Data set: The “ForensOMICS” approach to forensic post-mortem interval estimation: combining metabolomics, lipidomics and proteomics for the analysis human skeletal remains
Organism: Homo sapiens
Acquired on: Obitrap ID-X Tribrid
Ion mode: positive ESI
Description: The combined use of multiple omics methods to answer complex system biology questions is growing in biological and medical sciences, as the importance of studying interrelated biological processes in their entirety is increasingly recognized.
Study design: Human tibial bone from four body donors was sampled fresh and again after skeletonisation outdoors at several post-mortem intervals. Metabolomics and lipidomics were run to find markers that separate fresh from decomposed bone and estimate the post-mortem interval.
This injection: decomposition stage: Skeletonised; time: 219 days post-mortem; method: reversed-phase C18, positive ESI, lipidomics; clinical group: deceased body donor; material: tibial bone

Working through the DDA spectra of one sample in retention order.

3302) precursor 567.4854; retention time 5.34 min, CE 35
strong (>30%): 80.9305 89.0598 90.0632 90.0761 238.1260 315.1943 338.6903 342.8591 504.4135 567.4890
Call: No confident match or formula.

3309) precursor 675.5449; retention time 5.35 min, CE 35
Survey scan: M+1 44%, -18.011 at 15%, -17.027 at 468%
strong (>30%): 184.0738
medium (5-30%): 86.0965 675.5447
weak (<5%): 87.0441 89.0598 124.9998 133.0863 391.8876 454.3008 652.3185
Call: Lipid: SM 32:1;O2 (C37H75N2O6P, [M+H]+).
Peak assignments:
- 86.0965 C5H12N+
- 184.0738 C5H15NO4P+
- 675.5447 C37H76N2O6P+ (precursor)

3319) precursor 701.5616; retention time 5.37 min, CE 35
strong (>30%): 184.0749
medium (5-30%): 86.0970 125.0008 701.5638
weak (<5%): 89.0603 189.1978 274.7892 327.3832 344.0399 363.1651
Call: [M+H]+ of SM 34:2;O2, C39H77N2O6P (rule-based lipid annotation). Only the total of carbons and double bonds is known.
Peak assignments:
- 86.0970 C5H12N+
- 125.0008 C2H6O4P+
- 184.0749 C12H10NO+
- 701.5638 C39H78N2O6P+ (precursor)

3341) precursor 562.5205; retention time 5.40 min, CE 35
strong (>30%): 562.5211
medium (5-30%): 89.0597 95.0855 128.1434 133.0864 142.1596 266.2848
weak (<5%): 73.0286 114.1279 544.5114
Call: Ion formula C36H68NO3+; adduct and structure open. (p = 0.93).
Peak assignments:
- 73.0286 C3H5O2+
- 95.0855 C7H11+
- 114.1279 C7H16N+
- 128.1434 C8H18N+
- 142.1596 C9H20N+
- 266.2848 C18H36N+
- 562.5211 C36H68NO3+ (precursor)

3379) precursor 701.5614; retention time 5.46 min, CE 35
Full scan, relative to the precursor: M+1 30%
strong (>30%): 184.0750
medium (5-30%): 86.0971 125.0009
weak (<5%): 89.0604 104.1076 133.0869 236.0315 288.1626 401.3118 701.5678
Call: sphingomyelin; SM 34:2;O2; C39H77N2O6P; [M+H]+.
Peak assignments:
- 86.0971 C5H12N+
- 125.0009 C2H6O4P+
- 184.0750 C12H10NO+
- 701.5678 C39H78N2O6P+ (precursor)

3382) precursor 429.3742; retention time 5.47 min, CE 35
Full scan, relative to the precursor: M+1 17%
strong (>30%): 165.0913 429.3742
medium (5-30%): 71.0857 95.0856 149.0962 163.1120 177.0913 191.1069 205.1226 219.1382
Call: Ion formula C29H49O2+; adduct and structure open. Class: Prenol lipids. (p = 0.98).
Peak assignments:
- 71.0857 C5H11+
- 95.0856 C7H11+
- 149.0962 C10H13O+
- 163.1120 C11H15O+
- 165.0913 C10H13O2+
- 177.0913 C11H13O2+
- 191.1069 C12H15O2+
- 205.1226 C13H17O2+
- 219.1382 C14H19O2+
- 429.3742 C29H49O2+ (precursor)

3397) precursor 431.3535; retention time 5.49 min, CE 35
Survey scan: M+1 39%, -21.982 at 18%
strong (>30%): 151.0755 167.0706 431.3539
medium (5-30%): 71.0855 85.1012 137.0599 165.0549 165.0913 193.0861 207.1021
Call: Ion formula C28H47O3+; adduct and structure open. Class: Prenol lipids. (p = 0.99).
Peak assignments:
- 71.0855 C5H11+
- 85.1012 C6H13+
- 137.0599 C8H9O2+
- 151.0755 C9H11O2+
- 165.0549 C9H9O3+
- 165.0913 C10H13O2+
- 167.0706 C9H11O3+
- 193.0861 C11H13O3+
- 207.1021 C12H15O3+
- 431.3539 C28H47O3+ (precursor)

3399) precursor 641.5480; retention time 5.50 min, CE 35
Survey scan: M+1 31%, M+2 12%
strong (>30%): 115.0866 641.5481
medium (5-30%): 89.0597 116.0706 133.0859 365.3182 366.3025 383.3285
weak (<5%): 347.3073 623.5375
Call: C37H73N2O6+; most likely C37H72N2O6 as [M+H]+. No structure assigned. Class: Carboxylic acids and derivatives. (p = 0.92).
Candidates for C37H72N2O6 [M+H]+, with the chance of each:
- CC(C)CCCCCCCCCCCC(O)CC(=O)NC(CCCN)C(=O)OC(CCCCCCCCCC(C)C)CC(=O)O (in silico), p=0.09
- CC(C)CCCCCCCCCCCC(CC(=O)NC(CCCN)C(=O)O)OC(=O)CC(O)CCCCCCCCCC(C)C (in silico), p=0.09
- something else, p=0.82
Peak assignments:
- 115.0866 C5H11N2O+
- 116.0706 C5H10NO2+
- 383.3285 C22H43N2O3+
- 623.5375 C37H71N2O5+ (H2O lost)
- 641.5481 C37H73N2O6+ (precursor)

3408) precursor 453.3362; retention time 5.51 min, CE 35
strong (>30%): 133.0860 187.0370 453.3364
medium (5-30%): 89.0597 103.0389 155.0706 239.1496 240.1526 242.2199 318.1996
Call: Ion formula C28H46NaO3+; adduct and structure open. This ion alone may not settle the call. (p = 0.95).
Peak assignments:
- 103.0389 C4H7O3+
- 155.0706 C8H11O3+
- 187.0370 C9H8NaO3+
- 453.3364 C28H46NaO3+ (precursor)

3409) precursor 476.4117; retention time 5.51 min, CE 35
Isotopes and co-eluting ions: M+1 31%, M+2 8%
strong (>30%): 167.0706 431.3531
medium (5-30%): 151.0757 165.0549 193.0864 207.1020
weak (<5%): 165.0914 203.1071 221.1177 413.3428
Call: C30H54NO3+ fits the precursor and fragments; [M+H]+ of C30H53NO3. Structure not assigned.
Peak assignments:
- 151.0757 C9H11O2+
- 165.0549 C9H9O3+
- 167.0706 C9H11O3+
- 193.0864 C11H13O3+
- 207.1020 C12H15O3+
- 413.3428 C28H45O2+ (C2H9NO lost)
- 431.3531 C28H47O3+ (C2H7N lost)

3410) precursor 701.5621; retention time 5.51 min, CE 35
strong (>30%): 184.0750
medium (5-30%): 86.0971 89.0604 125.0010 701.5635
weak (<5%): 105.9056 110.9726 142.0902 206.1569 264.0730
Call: Level 3: SM 34:2;O2 | C39H77N2O6P | [M+H]+. Sum composition; the individual chains are not resolved.
Peak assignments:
- 86.0971 C5H12N+
- 184.0750 C12H10NO+
- 701.5635 C39H78N2O6P+ (precursor)

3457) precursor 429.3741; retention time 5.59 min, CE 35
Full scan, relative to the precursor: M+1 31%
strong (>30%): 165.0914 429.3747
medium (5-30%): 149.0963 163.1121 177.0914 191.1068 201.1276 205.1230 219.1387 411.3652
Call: Ion formula C29H49O2+; adduct and structure open. Class: Prenol lipids. (p = 0.98).
Peak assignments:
- 149.0963 C10H13O+
- 163.1121 C11H15O+
- 165.0914 C10H13O2+
- 177.0914 C11H13O2+
- 191.1068 C12H15O2+
- 201.1276 C14H17O+
- 205.1230 C13H17O2+
- 219.1387 C14H19O2+
- 429.3747 C29H49O2+ (precursor)

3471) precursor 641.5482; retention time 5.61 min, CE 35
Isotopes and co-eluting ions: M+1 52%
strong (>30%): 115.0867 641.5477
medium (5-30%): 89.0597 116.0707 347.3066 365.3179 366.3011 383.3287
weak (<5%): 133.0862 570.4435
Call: C37H73N2O6+; most likely C37H72N2O6 as [M+H]+. No structure assigned. Class: Carboxylic acids and derivatives. (p = 0.94).
Candidates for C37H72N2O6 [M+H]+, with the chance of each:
- CC(C)CCCCCCCCCCCC(O)CC(=O)NC(CCCN)C(=O)OC(CCCCCCCCCC(C)C)CC(=O)O (in silico), p=0.09
- CC(C)CCCCCCCCCCCC(CC(=O)NC(CCCN)C(=O)O)OC(=O)CC(O)CCCCCCCCCC(C)C (in silico), p=0.09
- something else, p=0.82
Peak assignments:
- 115.0867 C5H11N2O+
- 116.0707 C5H10NO2+
- 347.3066 C22H39N2O+
- 365.3179 C22H41N2O2+
- 366.3011 C22H40NO3+
- 641.5477 C37H73N2O6+ (precursor)

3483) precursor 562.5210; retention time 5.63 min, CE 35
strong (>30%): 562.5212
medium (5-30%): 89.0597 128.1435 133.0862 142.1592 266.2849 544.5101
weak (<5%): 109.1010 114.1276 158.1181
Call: Ion formula C36H68NO3+; adduct and structure open. (p = 0.93).
Peak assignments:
- 109.1010 C8H13+
- 114.1276 C7H16N+
- 128.1435 C8H18N+
- 142.1592 C9H20N+
- 158.1181 C8H16NO2+
- 266.2849 C18H36N+
- 544.5101 C36H66NO2+ (H2O lost)
- 562.5212 C36H68NO3+ (precursor)

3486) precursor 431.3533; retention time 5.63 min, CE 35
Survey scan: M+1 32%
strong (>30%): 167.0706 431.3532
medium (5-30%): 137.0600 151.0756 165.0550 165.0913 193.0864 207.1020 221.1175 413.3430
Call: Ion formula C28H47O3+; adduct and structure open. Class: Prenol lipids. (p = 0.99).
Peak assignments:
- 137.0600 C8H9O2+
- 151.0756 C9H11O2+
- 165.0550 C9H9O3+
- 165.0913 C10H13O2+
- 167.0706 C9H11O3+
- 193.0864 C11H13O3+
- 207.1020 C12H15O3+
- 221.1175 C13H17O3+
- 413.3430 C28H45O2+ (H2O lost)
- 431.3532 C28H47O3+ (precursor)

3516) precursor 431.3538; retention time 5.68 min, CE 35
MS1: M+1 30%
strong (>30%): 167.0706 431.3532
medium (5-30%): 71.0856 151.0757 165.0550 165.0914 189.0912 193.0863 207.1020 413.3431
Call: Ion formula C28H47O3+; adduct and structure open. Class: Prenol lipids. (p = 0.99).
Peak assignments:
- 71.0856 C5H11+
- 151.0757 C9H11O2+
- 165.0550 C9H9O3+
- 165.0914 C10H13O2+
- 167.0706 C9H11O3+
- 189.0912 C12H13O2+
- 193.0863 C11H13O3+
- 207.1020 C12H15O3+
- 413.3431 C28H45O2+ (H2O lost)
- 431.3532 C28H47O3+ (precursor)

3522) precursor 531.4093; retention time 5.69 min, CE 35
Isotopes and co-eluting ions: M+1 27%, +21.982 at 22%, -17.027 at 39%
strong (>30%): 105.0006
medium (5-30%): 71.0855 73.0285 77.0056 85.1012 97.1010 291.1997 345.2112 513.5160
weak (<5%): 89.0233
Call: C30H59O5S+; most likely C30H58O5S as [M+H]+. No structure assigned. Class: Carboxylic acids and derivatives. (p = 0.95).
Candidates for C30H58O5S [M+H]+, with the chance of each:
- Didodecyl 3,3'-sulphinylbispropionate, CCCCCCCCCCCCOC(=O)CC[S+]([O-])CCC(=O)OCCCCCCCCCCCC, p=0.30
- CCCCCCCCCCCCOC(=O)CCSCCC(=O)OCCCCCCC(O)CCCCC, p=0.04
- CCCCCCCCCCCCOC(=O)CCSCC(O)C(=O)OCCCCCCCCCCCC, p=0.03
- CCCCCCCCCCCCOC(=O)CCSCCC(=O)OCCCCCCCCCCCCO (in silico), p=0.03
- something else, p=0.60
Peak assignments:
- 71.0855 C5H11+
- 73.0285 C3H5O2+
- 77.0056 C2H5OS+
- 85.1012 C6H13+
- 89.0233 C3H5O3+
- 97.1010 C7H13+
- 105.0006 C3H5O2S+
- 291.1997 C15H31O3S+

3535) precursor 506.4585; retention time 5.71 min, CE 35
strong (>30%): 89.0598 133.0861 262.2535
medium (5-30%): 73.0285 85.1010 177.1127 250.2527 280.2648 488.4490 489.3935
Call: C32H60NO3+; most likely C32H59NO3 as [M+H]+. No structure assigned. (p = 0.95).
Peak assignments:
- 73.0285 C3H5O2+
- 85.1010 C6H13+
- 250.2527 C17H32N+
- 262.2535 C18H32N+

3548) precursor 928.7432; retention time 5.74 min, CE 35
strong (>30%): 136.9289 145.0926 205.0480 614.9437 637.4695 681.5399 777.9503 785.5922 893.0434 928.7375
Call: Unassigned.

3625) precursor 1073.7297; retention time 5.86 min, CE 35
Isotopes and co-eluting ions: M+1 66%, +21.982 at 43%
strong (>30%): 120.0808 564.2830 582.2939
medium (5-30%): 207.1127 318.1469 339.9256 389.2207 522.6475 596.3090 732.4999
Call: Unknown.

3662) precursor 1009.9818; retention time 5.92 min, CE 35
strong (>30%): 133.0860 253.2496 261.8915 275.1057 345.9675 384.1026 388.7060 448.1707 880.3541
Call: Unknown.

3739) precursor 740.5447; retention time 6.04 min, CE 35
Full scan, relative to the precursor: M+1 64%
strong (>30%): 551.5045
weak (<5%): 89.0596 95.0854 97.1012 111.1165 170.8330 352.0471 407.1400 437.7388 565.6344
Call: Fragments are those of a phosphatidylglycerol (or its isomer BMP). Mass fits PG 32:0, C38H75O10P, as [M+NH4]+.
Peak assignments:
- 95.0854 C7H11+
- 551.5045 C35H67O4+ (C3H12NO6P lost)

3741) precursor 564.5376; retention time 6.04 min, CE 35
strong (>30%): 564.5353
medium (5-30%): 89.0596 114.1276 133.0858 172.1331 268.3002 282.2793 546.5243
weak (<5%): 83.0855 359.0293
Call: Ion formula C36H70NO3+; adduct and structure open. (p = 0.99).
Peak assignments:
- 83.0855 C6H11+
- 114.1276 C7H16N+
- 172.1331 C9H18NO2+
- 268.3002 C18H38N+
- 282.2793 C18H36NO+
- 546.5243 C36H68NO2+ (H2O lost)
- 564.5353 C36H70NO3+ (precursor)

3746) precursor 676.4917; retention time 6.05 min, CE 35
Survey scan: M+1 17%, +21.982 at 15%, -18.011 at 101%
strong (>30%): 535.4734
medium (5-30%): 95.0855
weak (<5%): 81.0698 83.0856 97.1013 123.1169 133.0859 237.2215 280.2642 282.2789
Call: PE 31:1, C36H70NO8P, [M+H]+; phosphatidylethanolamine by its class-specific fragments. Sum composition; the individual chains are not resolved.
Peak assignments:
- 95.0855 C7H11+
- 535.4734 C34H63O4+ (C2H8NO4P lost)

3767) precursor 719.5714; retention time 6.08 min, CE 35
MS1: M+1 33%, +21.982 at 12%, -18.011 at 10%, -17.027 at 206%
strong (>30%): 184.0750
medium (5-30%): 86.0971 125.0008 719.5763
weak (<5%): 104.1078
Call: C39H80N2O7P+; most likely C39H79N2O7P as [M+H]+. No structure assigned. (p = 0.91).
Peak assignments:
- 86.0971 C5H12N+
- 125.0008 C2H6O4P+
- 184.0750 C12H10NO+
- 719.5763 C39H80N2O7P+ (precursor)

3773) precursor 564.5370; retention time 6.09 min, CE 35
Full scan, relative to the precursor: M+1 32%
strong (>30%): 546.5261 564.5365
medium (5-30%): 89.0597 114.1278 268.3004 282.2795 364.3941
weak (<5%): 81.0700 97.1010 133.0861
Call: Ion formula C36H70NO3+; adduct and structure open. (p = 0.99).
Peak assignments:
- 81.0700 C6H9+
- 97.1010 C7H13+
- 114.1278 C7H16N+
- 268.3004 C18H38N+
- 282.2795 C18H36NO+
- 364.3941 C25H50N+
- 546.5261 C36H68NO2+ (H2O lost)
- 564.5365 C36H70NO3+ (precursor)

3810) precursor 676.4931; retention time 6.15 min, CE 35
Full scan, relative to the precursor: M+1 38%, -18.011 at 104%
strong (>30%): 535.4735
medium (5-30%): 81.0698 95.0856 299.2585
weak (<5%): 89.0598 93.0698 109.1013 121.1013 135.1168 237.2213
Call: Fragments are those of a phosphatidylethanolamine. Mass fits PE 31:1, C36H70NO8P, as [M+H]+.
Peak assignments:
- 81.0698 C6H9+
- 95.0856 C7H11+
- 121.1013 C9H13+
- 299.2585 C18H35O3+
- 535.4735 C34H63O4+ (C2H8NO4P lost)

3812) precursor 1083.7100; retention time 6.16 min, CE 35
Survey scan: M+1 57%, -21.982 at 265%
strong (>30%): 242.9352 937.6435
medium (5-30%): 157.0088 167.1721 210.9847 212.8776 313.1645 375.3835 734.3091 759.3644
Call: Not annotated.

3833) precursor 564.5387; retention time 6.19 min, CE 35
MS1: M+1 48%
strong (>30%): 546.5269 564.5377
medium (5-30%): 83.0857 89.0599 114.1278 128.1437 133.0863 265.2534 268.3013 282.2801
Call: Ion formula C36H70NO3+; adduct and structure open. (p = 0.99).
Peak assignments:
- 83.0857 C6H11+
- 114.1278 C7H16N+
- 128.1437 C8H18N+
- 265.2534 C18H33O+
- 282.2801 C18H36NO+
- 546.5269 C36H68NO2+ (H2O lost)
- 564.5377 C36H70NO3+ (precursor)

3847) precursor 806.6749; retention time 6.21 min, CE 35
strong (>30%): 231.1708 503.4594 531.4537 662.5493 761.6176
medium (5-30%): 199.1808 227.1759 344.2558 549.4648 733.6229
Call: Not annotated.

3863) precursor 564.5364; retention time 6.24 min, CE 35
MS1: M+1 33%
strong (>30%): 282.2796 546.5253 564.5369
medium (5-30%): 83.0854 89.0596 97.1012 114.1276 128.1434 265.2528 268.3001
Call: Ion formula C36H70NO3+; adduct and structure open. (p = 0.99).
Peak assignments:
- 83.0854 C6H11+
- 97.1012 C7H13+
- 114.1276 C7H16N+
- 128.1434 C8H18N+
- 265.2528 C18H33O+
- 268.3001 C18H38N+
- 282.2796 C18H36NO+
- 546.5253 C36H68NO2+ (H2O lost)
- 564.5369 C36H70NO3+ (precursor)

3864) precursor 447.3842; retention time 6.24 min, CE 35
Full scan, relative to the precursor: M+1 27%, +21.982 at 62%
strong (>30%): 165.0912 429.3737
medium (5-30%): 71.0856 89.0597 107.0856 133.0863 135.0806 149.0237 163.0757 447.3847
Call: C29H51O3+; most likely C29H50O3 as [M+H]+. No structure assigned. Class: Prenol lipids. (p = 0.96).
Candidates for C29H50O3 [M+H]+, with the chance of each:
- Tocopherylquinone, CC1=C(C)C(=O)C(CCC(C)(O)CCCC(C)CCCC(C)CCCC(C)C)=C(C)C1=O, p=0.38
- Cc1c(O)c(C)c2c(c1CO)OC(C)(CCCC(C)CCCC(C)CCCC(C)C)CC2, p=0.17
- CC1=C(C)C2=C(CCC(C)(CCCC(C)CCCC(C)CCCC(C)C)O2)C(C)(O)C1=O, p=0.06
- CC1=C(C)C2(O)OC(C)(CCCC(C)CCCC(C)CCCC(C)C)CCC2=C(C)C1=O, p=0.05
- CCCCCCCCCCCCCCCCC1(C)CCC2=C(C)C(=O)C(C)=C(C)C2(O)O1, p=0.05
- something else, p=0.29
Peak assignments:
- 71.0856 C5H11+
- 107.0856 C8H11+
- 135.0806 C9H11O+
- 163.0757 C10H11O2+
- 165.0912 C10H13O2+
- 429.3737 C29H49O2+ (H2O lost)
- 447.3847 C29H51O3+ (precursor)

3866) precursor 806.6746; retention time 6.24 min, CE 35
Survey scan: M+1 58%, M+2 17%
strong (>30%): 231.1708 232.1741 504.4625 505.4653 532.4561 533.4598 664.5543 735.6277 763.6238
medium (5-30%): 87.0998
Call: Unknown.

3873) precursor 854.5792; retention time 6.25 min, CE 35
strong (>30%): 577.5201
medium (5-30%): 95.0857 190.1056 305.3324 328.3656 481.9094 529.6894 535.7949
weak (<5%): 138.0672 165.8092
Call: [M+NH4]+ of PI 34:1, C43H81O13P (rule-based lipid annotation). Sum composition; the individual chains are not resolved.
Peak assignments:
- 95.0857 C7H11+
- 577.5201 C37H69O4+

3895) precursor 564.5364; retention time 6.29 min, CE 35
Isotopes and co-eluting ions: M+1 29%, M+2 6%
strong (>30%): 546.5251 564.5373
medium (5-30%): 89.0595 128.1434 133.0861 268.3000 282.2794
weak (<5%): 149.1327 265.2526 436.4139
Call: Ion formula C36H70NO3+; adduct and structure open. (p = 0.99).
Peak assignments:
- 128.1434 C8H18N+
- 149.1327 C11H17+
- 265.2526 C18H33O+
- 268.3000 C18H38N+
- 282.2794 C18H36NO+
- 436.4139 C28H54NO2+ (C8H16O lost)
- 546.5251 C36H68NO2+ (H2O lost)
- 564.5373 C36H70NO3+ (precursor)

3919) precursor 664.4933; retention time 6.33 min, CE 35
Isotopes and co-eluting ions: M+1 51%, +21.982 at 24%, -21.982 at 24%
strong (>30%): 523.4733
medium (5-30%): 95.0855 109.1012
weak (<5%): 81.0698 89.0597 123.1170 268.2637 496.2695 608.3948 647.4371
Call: phosphatidylethanolamine; PE 30:0; C35H70NO8P; [M+H]+. Sum composition; the individual chains are not resolved.
Peak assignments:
- 81.0698 C6H9+
- 95.0855 C7H11+
- 109.1012 C8H13+
- 268.2637 C17H34NO+
- 523.4733 C33H63O4+ (C2H8NO4P lost)

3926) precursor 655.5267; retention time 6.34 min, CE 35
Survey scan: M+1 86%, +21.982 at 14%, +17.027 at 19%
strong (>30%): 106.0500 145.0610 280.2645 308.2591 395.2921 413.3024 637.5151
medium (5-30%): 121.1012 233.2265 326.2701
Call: C37H71N2O7+; most likely C37H70N2O7 as [M+H]+. No structure assigned. Class: Carboxylic acids and derivatives. (p = 0.96).
Candidates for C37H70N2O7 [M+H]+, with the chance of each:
- CC(C)CCCCCCCCCCCC(=O)OC(CCCCCCCCCCCC(C)C)CC(=O)NCC(=O)NC(CO)C(=O)O, p=0.45
- NAGlySer 15:0/17:0, CCCCCCCCCCCCCCC(=O)OC(CCCCCCCC)CCCCCCCC(=O)NCC(=O)NC(CO)C(=O)O, p=0.07
- something else, p=0.48
Peak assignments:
- 106.0500 C3H8NO3+
- 121.1012 C9H13+
- 145.0610 C5H9N2O3+
- 233.2265 C17H29+
- 280.2645 C18H34NO+
- 308.2591 C19H34NO2+
- 326.2701 C19H36NO3+
- 395.2921 C22H39N2O4+
- 413.3024 C22H41N2O5+
- 637.5151 C37H69N2O6+ (H2O lost)

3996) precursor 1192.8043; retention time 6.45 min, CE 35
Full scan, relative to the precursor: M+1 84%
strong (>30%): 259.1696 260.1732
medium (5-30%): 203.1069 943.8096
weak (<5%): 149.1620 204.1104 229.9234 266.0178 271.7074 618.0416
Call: No confident match or formula.
